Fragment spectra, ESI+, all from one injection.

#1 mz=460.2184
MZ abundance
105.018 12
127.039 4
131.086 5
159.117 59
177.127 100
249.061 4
Ion formula probably C21H34NO10+. This ion alone may not settle the call. RT = 2.6 min.
Peak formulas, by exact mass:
  249.061 C9H13O8+
  177.127 C12H17O+
  159.117 C12H15+
  131.086 C10H11+
  127.039 C6H7O3+
  105.018 C3H5O4+

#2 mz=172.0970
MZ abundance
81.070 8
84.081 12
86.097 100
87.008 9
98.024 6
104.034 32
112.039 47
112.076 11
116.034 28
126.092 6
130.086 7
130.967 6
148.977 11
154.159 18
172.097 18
Composition C8H14NO3+; not identified further. Possibly formed in the source. RT = 1.9 min.
Peak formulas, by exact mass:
  172.097 C8H14NO3+ precursor
  130.086 C6H12NO2+ loss of C2H2O
  126.092 C7H12NO+ loss of CH2O2
  116.034 C4H6NO3+ loss of C4H8
  112.076 C6H10NO+ loss of C2H4O2
  112.039 C5H6NO2+ loss of C3H8O
  104.034 C3H6NO3+ loss of C5H8
  98.024 C4H4NO2+ loss of C4H10O
  87.008 C3H3O3+ loss of C5H11N
  86.097 C5H12N+ loss of C3H2O3
  84.081 C5H10N+ loss of C3H4O3
  81.070 C6H9+ loss of C2H5NO3

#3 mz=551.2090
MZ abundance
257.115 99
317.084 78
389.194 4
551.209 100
Composition C25H36NaO12+; not identified further. RT = 3.0 min.
Peak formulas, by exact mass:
  551.209 C25H36NaO12+ precursor
  389.194 C20H30NaO6+
  317.084 C11H18NaO9+
  257.115 C14H18NaO3+

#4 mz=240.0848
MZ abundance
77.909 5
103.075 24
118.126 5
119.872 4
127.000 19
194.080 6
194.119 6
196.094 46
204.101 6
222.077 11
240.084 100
Likely formula C9H15NO5 ([M+Na]+, ion C9H15NNaO5+). This ion alone may not settle the call. RT = 1.9 min.
Peak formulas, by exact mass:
  240.084 C9H15NNaO5+ precursor
  196.094 C8H15NNaO3+ loss of CO2
  127.000 C3H4NaO4+
  103.075 C5H11O2+

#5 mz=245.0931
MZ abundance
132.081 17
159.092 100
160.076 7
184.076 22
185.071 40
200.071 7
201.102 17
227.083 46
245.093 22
Composition C13H13N2O3+; not identified further. RT = 2.5 min.
Peak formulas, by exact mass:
  245.093 C13H13N2O3+ precursor
  227.083 C13H11N2O2+ loss of H2O
  201.102 C12H13N2O+ loss of CO2
  200.071 C12H10NO2+ loss of CH3NO
  185.071 C11H9N2O+ loss of C2H4O2
  184.076 C12H10NO+ loss of CH3NO2
  160.076 C10H10NO+ loss of C3H3NO2
  159.092 C10H11N2+ loss of C3H2O3
  132.081 C9H10N+
Chance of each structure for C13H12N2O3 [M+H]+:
  O=C(O)CC(=O)NC=Cc1c[nH]c2ccccc12 (in silico) (10%)
  4-(1H-indol-3-yl)-2-oxopyrrolidine-3-carboxylic acid, O=C(O)C1C(=O)NCC1c1c[nH]c2ccccc12 (8%)
  not listed (82%)

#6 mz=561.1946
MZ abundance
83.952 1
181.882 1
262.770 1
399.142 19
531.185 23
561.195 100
Composition C26H34NaO12+; not identified further. RT = 2.0 min.
Peak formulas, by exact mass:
  561.195 C26H34NaO12+ precursor
  531.185 C25H32NaO11+ loss of CH2O
  399.142 C20H24NaO7+

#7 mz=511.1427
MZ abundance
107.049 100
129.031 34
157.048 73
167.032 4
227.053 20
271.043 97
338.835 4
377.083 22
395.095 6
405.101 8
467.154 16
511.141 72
Likely formula C21H28O13 ([M+Na]+, ion C21H28NaO13+). Likely class: Organooxygen compounds. RT = 2.1 min.
Peak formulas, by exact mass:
  511.141 C21H28NaO13+ precursor
  467.154 C20H28NaO11+ loss of CO2
  405.101 C14H22NaO12+
  395.095 C16H20NaO10+
  377.083 C16H18NaO9+
  271.043 C9H12NaO8+
  227.053 C8H12NaO6+
  167.032 C6H8NaO4+
  157.048 C5H10NaO4+
  129.031 C7H6NaO+
  107.049 C7H7O+

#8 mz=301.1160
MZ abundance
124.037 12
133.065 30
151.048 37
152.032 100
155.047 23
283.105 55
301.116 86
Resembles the [M+Na]+ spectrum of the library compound (COc1cc(CNC(CCC(N)=O)C(=O)O)cc(OC)c1O, m/z 335.1214); the precursor differs by -H2O2. So [M+Na]+ of C14H18N2O4. Suggests H2O2 fewer. Treat the relationship as a lead only. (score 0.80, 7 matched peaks). RT = 1.4 min.
Peak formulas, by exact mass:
  301.116 C14H18N2NaO4+ precursor
  283.105 C14H16N2NaO3+ loss of H2O
  155.047 C9H8NaO+
  152.032 C5H7NNaO3+
  151.048 C5H8N2NaO2+
  133.065 C9H9O+
  124.037 C4H7NNaO2+

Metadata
Sample origin: Cucumis melo
Acquired on: Q Exactive
Treatment: Pseudomonas 1606 and 3610 together
Material: root
Data set: bacterized plants
Repository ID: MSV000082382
